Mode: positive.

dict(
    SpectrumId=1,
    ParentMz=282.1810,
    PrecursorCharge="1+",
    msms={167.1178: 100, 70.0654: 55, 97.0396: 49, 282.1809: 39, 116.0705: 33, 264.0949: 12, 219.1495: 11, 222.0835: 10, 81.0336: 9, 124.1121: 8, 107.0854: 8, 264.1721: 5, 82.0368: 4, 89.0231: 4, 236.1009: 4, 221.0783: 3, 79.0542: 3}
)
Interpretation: Best ion formula, uncertain: C14H24N3O3+. Estimated probability 0.81. RT 2.2 min.
Peak assignments: 70.0654: C4H8N+; 81.0336: C5H5O+; 97.0396: C4H5N2O+; 107.0854: C8H11+; 116.0705: C5H10NO2+; 124.1121: C8H14N+; 167.1178: C9H15N2O+; 219.1495: C13H19N2O+; 282.1809: precursor

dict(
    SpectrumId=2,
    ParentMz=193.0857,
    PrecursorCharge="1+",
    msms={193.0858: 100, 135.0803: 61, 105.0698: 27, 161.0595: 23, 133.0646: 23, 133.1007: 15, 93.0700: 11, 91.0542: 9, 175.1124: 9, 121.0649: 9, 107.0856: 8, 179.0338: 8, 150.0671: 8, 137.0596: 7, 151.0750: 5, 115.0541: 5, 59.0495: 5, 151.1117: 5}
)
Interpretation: Composition C11H13O3+; not identified further. Estimated probability 1.00. RT 2.2 min.
Peak assignments: 59.0495: C3H7O+; 91.0542: C7H7+; 93.0700: C7H9+; 105.0698: C8H9+; 107.0856: C8H11+; 115.0541: C9H7+; 121.0649: C8H9O+; 133.0646: C9H9O+; 135.0803: C9H11O+; 137.0596: C8H9O2+; 150.0671: C9H10O2+•; 151.0750: C9H11O2+; 161.0595: C10H9O2+; 193.0858: precursor

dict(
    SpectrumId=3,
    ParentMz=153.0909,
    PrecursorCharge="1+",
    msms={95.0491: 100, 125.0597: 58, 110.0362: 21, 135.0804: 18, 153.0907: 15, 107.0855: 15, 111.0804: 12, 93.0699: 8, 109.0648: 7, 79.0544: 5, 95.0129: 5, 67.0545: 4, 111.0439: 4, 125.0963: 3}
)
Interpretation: Composition C9H13O2+; not identified further. Estimated probability 1.00. RT 2.2 min.
Ranked candidates for C9H12O2 [M+H]+: 0.09 4-(5-methyl-2-furanyl)-2-butanone, CC(=O)CCc1ccc(C)o1; 0.06 4-(2'-furyl-5'-methyl)-butan-2-one, CC(=O)CCCc1ccco1; 0.85 something else
Peak assignments: 67.0545: C5H7+; 79.0544: C6H7+; 93.0699: C7H9+; 95.0129: C5H3O2+; 95.0491: C6H7O+; 107.0855: C8H11+; 109.0648: C7H9O+; 110.0362: C6H6O2+•; 111.0804: C7H11O+; 125.0597: C7H9O2+; 135.0804: C9H11O+; 153.0907: precursor

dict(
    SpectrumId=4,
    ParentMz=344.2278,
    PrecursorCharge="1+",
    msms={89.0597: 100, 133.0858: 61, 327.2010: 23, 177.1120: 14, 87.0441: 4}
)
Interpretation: heptaethylene glycol, OCCOCCOCCOCCOCCOCCOCCO; C14H30O8, [M+NH4]+. No standard was run. Estimated probability 0.96. RT 2.2 min.
Ranked candidates for C14H30O8 [M+NH4]+: 0.96 heptaethylene glycol, OCCOCCOCCOCCOCCOCCOCCO; 0.04 something else
Peak assignments: 89.0597: C4H9O2+; 133.0858: C6H13O3+; 177.1120: C8H17O4+; 327.2010: C14H31O8+

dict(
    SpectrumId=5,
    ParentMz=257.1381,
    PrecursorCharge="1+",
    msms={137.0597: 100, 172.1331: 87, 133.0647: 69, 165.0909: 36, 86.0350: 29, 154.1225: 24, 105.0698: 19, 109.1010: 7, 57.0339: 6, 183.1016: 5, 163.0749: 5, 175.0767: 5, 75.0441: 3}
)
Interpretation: Ion C13H21O5+, likely [M+H]+ of C13H20O5; structure open. Estimated probability 0.99. RT 2.3 min.
Ranked candidates for C13H20O5 [M+H]+: 0.49 2-[4-(3-Hydroxypropyl)-2-methoxyphenoxy]-1,3-propanediol, COc1cc(CCCO)ccc1OC(CO)CO; 0.51 something else
Peak assignments: 57.0339: C3H5O+; 105.0698: C8H9+; 109.1010: C8H13+; 133.0647: C9H9O+; 137.0597: C8H9O2+; 163.0749: C10H11O2+; 165.0909: C10H13O2+; 183.1016: C10H15O3+

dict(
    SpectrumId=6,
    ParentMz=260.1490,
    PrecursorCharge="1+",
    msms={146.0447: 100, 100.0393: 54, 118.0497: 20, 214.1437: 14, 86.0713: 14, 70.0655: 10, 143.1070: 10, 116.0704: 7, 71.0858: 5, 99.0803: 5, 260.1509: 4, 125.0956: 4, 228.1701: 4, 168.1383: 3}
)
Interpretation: Ion C12H22NO5+, likely [M+H]+ of C12H21NO5; structure open. Class: Carboxylic acids and derivatives. Estimated probability 0.96. RT 2.3 min.
Ranked candidates for C12H21NO5 [M+H]+: 0.20 CCCCCC(=O)CC(NC(C)C(=O)O)C(=O)O (in silico); 0.80 something else
Peak assignments: 70.0655: C4H8N+; 71.0858: C5H11+; 99.0803: C6H11O+; 100.0393: C4H6NO2+; 116.0704: C5H10NO2+; 118.0497: C4H8NO3+; 143.1070: C8H15O2+; 146.0447: C5H8NO4+; 214.1437: C11H20NO3+; 260.1509: precursor

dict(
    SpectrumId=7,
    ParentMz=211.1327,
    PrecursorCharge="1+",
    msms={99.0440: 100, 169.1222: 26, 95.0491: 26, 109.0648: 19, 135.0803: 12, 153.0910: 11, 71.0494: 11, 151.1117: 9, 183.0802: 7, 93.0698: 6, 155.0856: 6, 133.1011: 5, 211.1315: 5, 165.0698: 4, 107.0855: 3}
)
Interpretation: Composition C12H19O3+; not identified further. Estimated probability 1.00. RT 2.3 min.
Peak assignments: 71.0494: C4H7O+; 93.0698: C7H9+; 95.0491: C6H7O+; 99.0440: C5H7O2+; 109.0648: C7H9O+; 133.1011: C10H13+; 135.0803: C9H11O+; 151.1117: C10H15O+; 153.0910: C9H13O2+; 169.1222: C10H17O2+; 211.1315: precursor

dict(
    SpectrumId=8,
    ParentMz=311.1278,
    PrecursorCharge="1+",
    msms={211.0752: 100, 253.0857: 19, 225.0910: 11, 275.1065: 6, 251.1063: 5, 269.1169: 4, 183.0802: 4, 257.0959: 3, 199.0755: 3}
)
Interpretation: Composition C19H19O4+; not identified further. Estimated probability 1.00. RT 2.3 min.
Peak assignments: 211.0752: C14H11O2+; 225.0910: C15H13O2+; 251.1063: C17H15O2+; 253.0857: C16H13O3+; 275.1065: C19H15O2+

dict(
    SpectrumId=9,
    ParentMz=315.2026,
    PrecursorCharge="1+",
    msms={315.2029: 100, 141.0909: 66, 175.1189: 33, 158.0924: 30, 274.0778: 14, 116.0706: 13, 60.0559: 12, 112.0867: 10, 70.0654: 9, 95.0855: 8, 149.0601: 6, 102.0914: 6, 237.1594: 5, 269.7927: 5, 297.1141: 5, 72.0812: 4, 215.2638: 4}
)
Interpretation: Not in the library, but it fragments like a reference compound (CCCC=CC(=O)NC(CCCNC(=N)N)C(=O)O) offset by +44.0262 = +C2H4O. Ion C14H27N4O4+, neutral C14H26N4O4. Treat the relationship as a lead only. RT 2.3 min.
Peak assignments: 70.0654: C4H8N+; 72.0812: C4H10N+; 112.0867: C5H10N3+; 116.0706: C5H10NO2+; 141.0909: C8H13O2+; 158.0924: C6H12N3O2+; 175.1189: C6H15N4O2+; 237.1594: C13H21N2O2+; 315.2029: precursor

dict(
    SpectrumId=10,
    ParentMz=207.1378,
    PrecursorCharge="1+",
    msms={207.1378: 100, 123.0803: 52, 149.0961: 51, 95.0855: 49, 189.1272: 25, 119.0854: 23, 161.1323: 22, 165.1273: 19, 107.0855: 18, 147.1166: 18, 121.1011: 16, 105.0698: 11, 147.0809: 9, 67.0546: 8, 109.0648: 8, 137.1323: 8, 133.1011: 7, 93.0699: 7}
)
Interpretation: Composition C13H19O2+; not identified further. Estimated probability 1.00. RT 2.4 min.
Ranked candidates for C13H18O2 [M+H]+: 0.08 4-Oxo-b-ionone, CC(=O)C=CC1=C(C)C(=O)CCC1(C)C; 0.05 3,5,5-trimethyl-4-[(E)-3-oxobut-1-enyl]cyclohex-2-en-1-one, CC(=O)C=CC1C(C)=CC(=O)CC1(C)C; 0.87 something else
Peak assignments: 67.0546: C5H7+; 93.0699: C7H9+; 95.0855: C7H11+; 105.0698: C8H9+; 107.0855: C8H11+; 109.0648: C7H9O+; 119.0854: C9H11+; 121.1011: C9H13+; 123.0803: C8H11O+; 133.1011: C10H13+; 137.1323: C10H17+; 147.0809: C10H11O+; 147.1166: C11H15+; 149.0961: C10H13O+; 161.1323: C12H17+; 165.1273: C11H17O+; 189.1272: C13H17O+; 207.1378: precursor

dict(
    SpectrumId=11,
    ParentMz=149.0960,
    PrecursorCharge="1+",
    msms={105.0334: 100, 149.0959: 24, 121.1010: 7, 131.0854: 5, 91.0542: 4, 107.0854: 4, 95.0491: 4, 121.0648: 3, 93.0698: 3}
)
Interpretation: Composition C10H13O+; not identified further. Estimated probability 1.00. RT 2.4 min.
Peak assignments: 91.0542: C7H7+; 105.0334: C7H5O+; 121.1010: C9H13+; 131.0854: C10H11+; 149.0959: precursor

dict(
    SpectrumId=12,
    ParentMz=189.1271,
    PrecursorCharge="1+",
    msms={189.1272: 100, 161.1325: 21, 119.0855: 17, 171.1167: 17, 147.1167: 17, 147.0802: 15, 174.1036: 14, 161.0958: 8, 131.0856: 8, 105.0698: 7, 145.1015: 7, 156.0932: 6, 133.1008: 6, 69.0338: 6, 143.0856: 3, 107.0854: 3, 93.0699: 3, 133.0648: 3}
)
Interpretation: Composition C13H17O+; not identified further. Estimated probability 0.99. RT 2.4 min.
Peak assignments: 69.0338: C4H5O+; 93.0699: C7H9+; 105.0698: C8H9+; 107.0854: C8H11+; 119.0855: C9H11+; 131.0856: C10H11+; 133.0648: C9H9O+; 133.1008: C10H13+; 143.0856: C11H11+; 145.1015: C11H13+; 147.0802: C10H11O+; 147.1167: C11H15+; 156.0932: C12H12+•; 161.0958: C11H13O+; 161.1325: C12H17+; 171.1167: C13H15+; 174.1036: C12H14O+•; 189.1272: precursor

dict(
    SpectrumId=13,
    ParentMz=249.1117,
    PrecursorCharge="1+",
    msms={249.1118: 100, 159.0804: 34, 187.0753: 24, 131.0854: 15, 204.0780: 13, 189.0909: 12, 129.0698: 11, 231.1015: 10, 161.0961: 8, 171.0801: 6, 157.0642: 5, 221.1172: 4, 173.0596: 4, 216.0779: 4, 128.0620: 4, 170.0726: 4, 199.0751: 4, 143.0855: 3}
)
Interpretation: Composition C14H17O4+; not identified further. Estimated probability 1.00. RT 2.4 min.
Peak assignments: 128.0620: C10H8+•; 129.0698: C10H9+; 131.0854: C10H11+; 143.0855: C11H11+; 157.0642: C11H9O+; 159.0804: C11H11O+; 161.0961: C11H13O+; 170.0726: C12H10O+•; 171.0801: C12H11O+; 173.0596: C11H9O2+; 187.0753: C12H11O2+; 189.0909: C12H13O2+; 199.0751: C13H11O2+; 204.0780: C12H12O3+•; 216.0779: C13H12O3+•; 221.1172: C13H17O3+; 231.1015: C14H15O3+; 249.1118: precursor

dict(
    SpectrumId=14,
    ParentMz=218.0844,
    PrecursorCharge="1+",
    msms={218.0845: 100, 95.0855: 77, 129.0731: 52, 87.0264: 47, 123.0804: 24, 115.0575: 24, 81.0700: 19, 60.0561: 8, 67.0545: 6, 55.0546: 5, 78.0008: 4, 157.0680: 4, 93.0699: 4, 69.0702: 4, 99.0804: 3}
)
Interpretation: Composition C9H16NO3S+; not identified further. Estimated probability 0.99. RT 2.5 min.
Peak assignments: 55.0546: C4H7+; 67.0545: C5H7+; 69.0702: C5H9+; 78.0008: CH4NOS+; 81.0700: C6H9+; 87.0264: C4H7S+; 93.0699: C7H9+; 95.0855: C7H11+; 99.0804: C6H11O+; 115.0575: C6H11S+; 123.0804: C8H11O+; 129.0731: C7H13S+; 157.0680: C8H13OS+; 218.0845: precursor

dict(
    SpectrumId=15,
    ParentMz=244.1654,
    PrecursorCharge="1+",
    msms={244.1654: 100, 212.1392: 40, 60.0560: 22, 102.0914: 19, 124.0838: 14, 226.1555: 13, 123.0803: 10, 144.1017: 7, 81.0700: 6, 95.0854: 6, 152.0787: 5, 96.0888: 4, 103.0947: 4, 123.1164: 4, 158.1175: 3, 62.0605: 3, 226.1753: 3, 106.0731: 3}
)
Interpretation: Ion C11H22N3O3+, likely [M+H]+ of C11H21N3O3; structure open. Estimated probability 0.74. RT 2.5 min.
Peak assignments: 81.0700: C6H9+; 95.0854: C7H11+; 102.0914: C5H12NO+; 123.0803: C8H11O+; 123.1164: C9H15+; 144.1017: C7H14NO2+; 158.1175: C8H16NO2+; 212.1392: C10H18N3O2+; 226.1555: C11H20N3O2+; 244.1654: precursor

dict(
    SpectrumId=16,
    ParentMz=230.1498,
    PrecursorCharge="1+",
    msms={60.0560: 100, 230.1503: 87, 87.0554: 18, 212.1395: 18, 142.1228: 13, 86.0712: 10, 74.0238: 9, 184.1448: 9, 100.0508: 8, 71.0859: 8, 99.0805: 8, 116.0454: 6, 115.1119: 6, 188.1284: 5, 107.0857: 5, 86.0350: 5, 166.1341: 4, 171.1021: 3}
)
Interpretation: Ion C10H20N3O3+, likely [M+H]+ of C10H19N3O3; structure open. Class: Carboxylic acids and derivatives. Estimated probability 0.97. RT 2.5 min.
Ranked candidates for C10H19N3O3 [M+H]+: 0.16 CCCCCC(=O)CC(N=C(N)N)C(=O)O (in silico); 0.84 something else
Peak assignments: 71.0859: C5H11+; 74.0238: C2H4NO2+; 86.0712: C3H8N3+; 87.0554: C3H7N2O+; 99.0805: C6H11O+; 100.0508: C3H6N3O+; 107.0857: C8H11+; 115.1119: C7H15O+; 116.0454: C3H6N3O2+; 142.1228: C8H16NO+; 184.1448: C9H18N3O+; 188.1284: C9H18NO3+; 212.1395: C10H18N3O2+; 230.1503: precursor

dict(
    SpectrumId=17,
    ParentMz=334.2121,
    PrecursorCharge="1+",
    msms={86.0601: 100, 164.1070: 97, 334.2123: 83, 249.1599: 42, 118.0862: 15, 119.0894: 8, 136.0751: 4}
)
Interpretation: Ion C18H28N3O3+, likely [M+H]+ of C18H27N3O3; structure open. Estimated probability 0.81. RT 2.5 min.
Peak assignments: 86.0601: C4H8NO+; 118.0862: C5H12NO2+; 164.1070: C10H14NO+; 249.1599: C14H21N2O2+; 334.2123: precursor

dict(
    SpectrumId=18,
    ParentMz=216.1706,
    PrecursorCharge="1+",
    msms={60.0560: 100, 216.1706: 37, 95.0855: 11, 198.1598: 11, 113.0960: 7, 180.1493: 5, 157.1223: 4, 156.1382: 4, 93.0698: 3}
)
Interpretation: Best ion formula, uncertain: C10H22N3O2+. Estimated probability 0.75. RT 2.5 min.
Peak assignments: 95.0855: C7H11+; 113.0960: C7H13O+; 180.1493: C10H18N3+; 198.1598: C10H20N3O+; 216.1706: precursor

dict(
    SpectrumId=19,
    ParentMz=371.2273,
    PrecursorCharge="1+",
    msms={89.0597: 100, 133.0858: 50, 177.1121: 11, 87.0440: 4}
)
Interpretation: Composition C16H35O9+; not identified further. Class: Organooxygen compounds. Estimated probability 0.99. RT 2.5 min.
Peak assignments: 87.0440: C4H7O2+; 89.0597: C4H9O2+; 133.0858: C6H13O3+; 177.1121: C8H17O4+

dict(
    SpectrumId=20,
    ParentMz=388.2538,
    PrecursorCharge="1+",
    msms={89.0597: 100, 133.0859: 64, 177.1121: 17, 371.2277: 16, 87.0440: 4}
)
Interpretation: Octaethylene glycol, OCCOCCOCCOCCOCCOCCOCCOCCO; C16H34O9, [M+NH4]+. No standard was run. Class: Organooxygen compounds. Estimated probability 0.90. RT 2.5 min.
Ranked candidates for C16H34O9 [M+NH4]+: 0.90 Octaethylene glycol, OCCOCCOCCOCCOCCOCCOCCOCCO; 0.10 something else
Peak assignments: 87.0440: C4H7O2+; 89.0597: C4H9O2+; 133.0859: C6H13O3+; 177.1121: C8H17O4+; 371.2277: C16H35O9+

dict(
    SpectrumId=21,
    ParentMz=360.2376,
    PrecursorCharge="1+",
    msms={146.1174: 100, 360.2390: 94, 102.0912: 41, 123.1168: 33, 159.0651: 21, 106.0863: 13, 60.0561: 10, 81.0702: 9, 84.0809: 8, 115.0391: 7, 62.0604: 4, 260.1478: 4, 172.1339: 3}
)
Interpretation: Ion C18H34NO6+, likely [M+H]+ of C18H33NO6; structure open. Estimated probability 0.98. RT 2.5 min.
Ranked candidates for C18H33NO6 [M+H]+: 0.04 COC(=O)CCC(=O)OC1CC(C)(C)N(OCC(C)(C)O)C(C)(C)C1; 0.03 CC(C)(O)CON1C(C)(C)CC(OC(=O)CCCC(=O)O)CC1(C)C; 0.03 CC1(C)CC(O)CC(C)(C)N1CCOCCOC(=O)CCCC(=O)O (in silico); 0.90 something else
Peak assignments: 81.0702: C6H9+; 84.0809: C5H10N+; 102.0912: C5H12NO+; 106.0863: C4H12NO2+; 115.0391: C5H7O3+; 123.1168: C9H15+; 146.1174: C7H16NO2+; 159.0651: C7H11O4+; 360.2390: precursor

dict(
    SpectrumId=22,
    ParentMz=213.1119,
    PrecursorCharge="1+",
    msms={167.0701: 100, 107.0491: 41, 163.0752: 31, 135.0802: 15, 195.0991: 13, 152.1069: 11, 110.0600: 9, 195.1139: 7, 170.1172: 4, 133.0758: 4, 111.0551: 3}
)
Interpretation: Composition C11H17O4+; not identified further. Class: Phenols. Estimated probability 1.00. RT 2.5 min.
Peak assignments: 107.0491: C7H7O+; 135.0802: C9H11O+; 163.0752: C10H11O2+; 167.0701: C9H11O3+

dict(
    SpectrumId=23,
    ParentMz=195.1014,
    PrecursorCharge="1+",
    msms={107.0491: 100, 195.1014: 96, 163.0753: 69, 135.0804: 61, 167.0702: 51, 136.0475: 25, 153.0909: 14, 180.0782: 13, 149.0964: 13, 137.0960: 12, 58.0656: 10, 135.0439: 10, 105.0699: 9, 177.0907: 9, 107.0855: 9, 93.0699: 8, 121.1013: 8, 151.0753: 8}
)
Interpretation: Composition C11H15O3+; not identified further. Estimated probability 1.00. RT 2.5 min.
Peak assignments: 93.0699: C7H9+; 105.0699: C8H9+; 107.0491: C7H7O+; 107.0855: C8H11+; 121.1013: C9H13+; 135.0439: C8H7O2+; 135.0804: C9H11O+; 137.0960: C9H13O+; 149.0964: C10H13O+; 151.0753: C9H11O2+; 153.0909: C9H13O2+; 163.0753: C10H11O2+; 167.0702: C9H11O3+; 177.0907: C11H13O2+; 180.0782: C10H12O3+•; 195.1014: precursor

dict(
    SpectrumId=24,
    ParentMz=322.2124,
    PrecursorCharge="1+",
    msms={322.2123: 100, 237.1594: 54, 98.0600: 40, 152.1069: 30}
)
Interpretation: Ion C17H28N3O3+, likely [M+H]+ of C17H27N3O3; structure open. Estimated probability 0.73. RT 2.5 min.
Peak assignments: 98.0600: C5H8NO+; 152.1069: C9H14NO+; 237.1594: C13H21N2O2+; 322.2123: precursor

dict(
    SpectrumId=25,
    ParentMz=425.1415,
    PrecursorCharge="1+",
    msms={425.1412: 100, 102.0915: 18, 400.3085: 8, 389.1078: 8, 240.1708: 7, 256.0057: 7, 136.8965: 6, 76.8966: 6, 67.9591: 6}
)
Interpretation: No annotation. RT 2.6 min.

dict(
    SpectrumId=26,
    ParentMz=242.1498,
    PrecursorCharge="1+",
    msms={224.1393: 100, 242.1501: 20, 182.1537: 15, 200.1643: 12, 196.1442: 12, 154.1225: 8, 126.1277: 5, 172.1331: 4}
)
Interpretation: Ion C11H20N3O3+, likely [M+H]+ of C11H19N3O3; structure open. Class: Carboxylic acids and derivatives. Estimated probability 0.98. RT 2.6 min.
Peak assignments: 126.1277: C8H16N+; 154.1225: C9H16NO+; 196.1442: C10H18N3O+; 224.1393: C11H18N3O2+; 242.1501: precursor

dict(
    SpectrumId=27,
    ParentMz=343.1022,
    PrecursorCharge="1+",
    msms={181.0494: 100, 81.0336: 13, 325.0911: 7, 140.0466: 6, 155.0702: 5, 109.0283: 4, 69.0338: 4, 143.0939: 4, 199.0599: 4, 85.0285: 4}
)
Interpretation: Composition C15H19O9+; not identified further. Class: Tannins. Estimated probability 1.00. RT 2.6 min.
Peak assignments: 69.0338: C4H5O+; 81.0336: C5H5O+; 109.0283: C6H5O2+; 155.0702: C8H11O3+; 181.0494: C9H9O4+; 325.0911: C15H17O8+

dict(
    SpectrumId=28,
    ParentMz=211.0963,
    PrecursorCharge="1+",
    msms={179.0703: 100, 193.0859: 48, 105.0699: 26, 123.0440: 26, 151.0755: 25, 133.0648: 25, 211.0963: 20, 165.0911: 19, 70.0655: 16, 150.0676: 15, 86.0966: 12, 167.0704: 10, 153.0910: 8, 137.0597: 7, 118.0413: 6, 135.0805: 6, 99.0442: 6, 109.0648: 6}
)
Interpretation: Best formula C11H14O4 as [M+H]+; not identified further. RT 2.6 min.
Peak assignments: 99.0442: C5H7O2+; 105.0699: C8H9+; 109.0648: C7H9O+; 123.0440: C7H7O2+; 133.0648: C9H9O+; 135.0805: C9H11O+; 137.0597: C8H9O2+; 150.0676: C9H10O2+•; 151.0755: C9H11O2+; 153.0910: C9H13O2+; 165.0911: C10H13O2+; 167.0704: C9H11O3+; 179.0703: C10H11O3+; 193.0859: C11H13O3+; 211.0963: precursor

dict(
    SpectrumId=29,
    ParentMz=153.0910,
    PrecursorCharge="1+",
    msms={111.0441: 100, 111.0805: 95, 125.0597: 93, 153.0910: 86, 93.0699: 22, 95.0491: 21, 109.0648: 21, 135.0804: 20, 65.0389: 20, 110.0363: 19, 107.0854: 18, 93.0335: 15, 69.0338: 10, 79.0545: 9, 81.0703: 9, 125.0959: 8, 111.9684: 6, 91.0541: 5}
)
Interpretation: Composition C9H13O2+; not identified further. Estimated probability 1.00. RT 2.7 min.
Peak assignments: 65.0389: C5H5+; 69.0338: C4H5O+; 79.0545: C6H7+; 81.0703: C6H9+; 91.0541: C7H7+; 93.0335: C6H5O+; 93.0699: C7H9+; 95.0491: C6H7O+; 107.0854: C8H11+; 109.0648: C7H9O+; 110.0363: C6H6O2+•; 111.0441: C6H7O2+; 111.0805: C7H11O+; 125.0597: C7H9O2+; 125.0959: C8H13O+; 135.0804: C9H11O+; 153.0910: precursor

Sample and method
Source given for the study: environmental samples
MS platform: Q Exactive
Method: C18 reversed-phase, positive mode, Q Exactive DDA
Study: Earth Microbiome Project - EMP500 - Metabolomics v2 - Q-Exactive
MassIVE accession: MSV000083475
